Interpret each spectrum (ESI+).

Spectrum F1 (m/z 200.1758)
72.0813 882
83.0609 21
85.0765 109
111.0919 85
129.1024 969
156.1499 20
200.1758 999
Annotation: Ion formula C10H22N3O+; adduct and structure open. Estimated probability 0.97. RT 2.7 min. CE 57.

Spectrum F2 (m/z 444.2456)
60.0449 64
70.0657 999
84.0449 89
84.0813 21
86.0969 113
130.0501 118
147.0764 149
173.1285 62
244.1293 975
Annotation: Likely formula C19H33N5O7 ([M+H]+, ion C19H34N5O7+). Estimated probability 0.96. RT 2.7 min. CE 57.

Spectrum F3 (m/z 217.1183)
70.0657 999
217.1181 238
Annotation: Likely formula C9H16N2O4 ([M+H]+, ion C9H17N2O4+). Likely class: Carboxylic acids and derivatives. Estimated probability 1.00. RT 2.7 min. CE 57.
Candidates for C9H16N2O4 [M+H]+, with the chance of each: prolylthreonine, CC(O)C(NC(=O)C1CCCN1)C(=O)O: 0.47; H-thr-pro-oh, CC(O)C(N)C(=O)N1CCCC1C(=O)O: 0.04; other: 0.49

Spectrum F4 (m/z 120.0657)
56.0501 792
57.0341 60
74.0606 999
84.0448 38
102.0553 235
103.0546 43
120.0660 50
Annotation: Likely formula C4H9NO3 ([M+H]+, ion C4H10NO3+). Likely class: Carboxylic acids and derivatives. Estimated probability 1.00. RT 2.7 min. CE 57.
Candidates for C4H9NO3 [M+H]+, with the chance of each: threonine, CC(O)C(N)C(=O)O: 0.16; other: 0.84

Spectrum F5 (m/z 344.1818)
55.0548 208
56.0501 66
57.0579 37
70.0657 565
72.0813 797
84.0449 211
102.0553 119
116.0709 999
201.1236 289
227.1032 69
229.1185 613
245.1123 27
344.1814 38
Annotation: Likely formula C15H25N3O6 ([M+H]+, ion C15H26N3O6+). Likely class: Carboxylic acids and derivatives. Estimated probability 1.00. RT 2.7 min. CE 57.
Candidates for C15H25N3O6 [M+H]+, with the chance of each: Val-Glu-Pro, CC(C)C(N)C(=O)NC(CCC(=O)O)C(=O)N1CCCC1C(=O)O: 0.38; Glu-Val-Pro, CC(C)C(NC(=O)C(N)CCC(=O)O)C(=O)N1CCCC1C(=O)O: 0.11; other: 0.51

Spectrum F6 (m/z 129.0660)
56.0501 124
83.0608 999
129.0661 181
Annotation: Ion formula C5H9N2O2+; adduct and structure open. Likely class: Carboxylic acids and derivatives. Possibly formed in the source. Estimated probability 1.00. RT 2.7 min. CE 57.

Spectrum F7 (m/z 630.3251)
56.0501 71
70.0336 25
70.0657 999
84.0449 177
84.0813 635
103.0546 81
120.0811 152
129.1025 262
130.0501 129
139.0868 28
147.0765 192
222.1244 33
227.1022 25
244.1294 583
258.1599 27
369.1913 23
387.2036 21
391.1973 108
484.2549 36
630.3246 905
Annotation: Likely formula C30H43N7O8 ([M+H]+, ion C30H44N7O8+). Likely class: Polypeptides. Estimated probability 0.96. RT 2.7 min. CE 57.
Candidates for C30H43N7O8 [M+H]+, with the chance of each: NCCCCC(NC(=O)C1CCC(=O)N1)C(=O)NC(Cc1ccccc1)C(=O)N1CCCC1C(=O)NC(CCC(N)=O)C(=O)O (in silico): 0.23; other: 0.77

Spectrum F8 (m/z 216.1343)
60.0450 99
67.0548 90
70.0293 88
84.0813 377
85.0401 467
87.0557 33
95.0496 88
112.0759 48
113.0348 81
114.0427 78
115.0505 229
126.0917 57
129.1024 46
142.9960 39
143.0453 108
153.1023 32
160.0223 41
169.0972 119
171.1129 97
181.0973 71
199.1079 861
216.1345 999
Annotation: Ion formula C9H18N3O3+; adduct and structure open. Likely class: Carboxylic acids and derivatives. Estimated probability 0.99. RT 2.7 min. CE 57.

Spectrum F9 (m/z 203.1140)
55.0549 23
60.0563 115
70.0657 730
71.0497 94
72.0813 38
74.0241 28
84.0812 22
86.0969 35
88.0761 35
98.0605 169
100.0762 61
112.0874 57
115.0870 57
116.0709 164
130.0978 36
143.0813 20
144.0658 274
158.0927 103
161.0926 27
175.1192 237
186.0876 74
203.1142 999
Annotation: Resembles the [M+H]+ spectrum of C4:0 N-Acyl Arginine (CCCC(=O)NC(CCCN=C(N)N)C(=O)O, m/z 245.1608); the precursor differs by -C3H6. That gives C7H14N4O3 ([M+H]+). The formula is firmer than the structure. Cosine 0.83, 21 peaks. RT 2.7 min. CE 57.

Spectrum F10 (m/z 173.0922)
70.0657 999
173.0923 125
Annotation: Ion formula C7H13N2O3+; adduct and structure open. Possibly formed in the source. Estimated probability 0.97. RT 2.7 min. CE 57.

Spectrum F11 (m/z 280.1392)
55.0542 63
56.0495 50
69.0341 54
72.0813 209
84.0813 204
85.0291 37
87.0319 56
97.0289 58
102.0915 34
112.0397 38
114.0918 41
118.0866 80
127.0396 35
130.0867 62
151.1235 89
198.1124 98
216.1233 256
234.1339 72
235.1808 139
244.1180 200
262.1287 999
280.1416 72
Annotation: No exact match. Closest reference: a known compound, CC(C)(C)C(N)C(=O)OCC(=O)C(O)C(O)C(O)CO ([M+H]+ 294.1547), shifted by -14.0157 (-CH2). So [M+H]+ of C11H21NO7. The scaffold is a hypothesis. RT 2.7 min. CE 57.

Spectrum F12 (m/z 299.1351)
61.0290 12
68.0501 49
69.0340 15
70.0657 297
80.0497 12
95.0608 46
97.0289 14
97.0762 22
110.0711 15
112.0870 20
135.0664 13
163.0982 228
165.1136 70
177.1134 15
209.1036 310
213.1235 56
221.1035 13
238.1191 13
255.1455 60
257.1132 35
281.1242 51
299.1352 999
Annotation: Likely formula C12H18N4O5 ([M+H]+, ion C12H19N4O5+). Estimated probability 0.80. RT 2.7 min. CE 57.

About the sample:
Acquired on: Thermo Q Exactive HF hybrid Orbitrap
Sample: dose: 20 µM; run type: medium control; treatment: Zacopridehydrochloridehydrate; medium: Brain Heart Infusion; material: bacterial growth medium; chromatography: HILIC; ACQUITY UPLC BEH Amide (150 x 2.1mm,1.7um)
Data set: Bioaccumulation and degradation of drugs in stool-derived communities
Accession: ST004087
